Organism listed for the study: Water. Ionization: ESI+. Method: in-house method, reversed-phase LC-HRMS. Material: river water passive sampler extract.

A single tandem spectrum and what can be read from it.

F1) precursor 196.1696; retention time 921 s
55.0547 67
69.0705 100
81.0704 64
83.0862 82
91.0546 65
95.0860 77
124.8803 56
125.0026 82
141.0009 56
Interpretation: Ion formula C12H22NO+; adduct and structure open. Estimated probability 0.99.
Peak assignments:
55.0547 C4H7+ (loss of C8H15NO)
69.0705 C5H9+ (loss of C7H13NO)
81.0704 C6H9+ (loss of C6H13NO)
83.0862 C6H11+ (loss of C6H11NO)
91.0546 C7H7+ (loss of C5H15NO)
95.0860 C7H11+ (loss of C5H11NO)
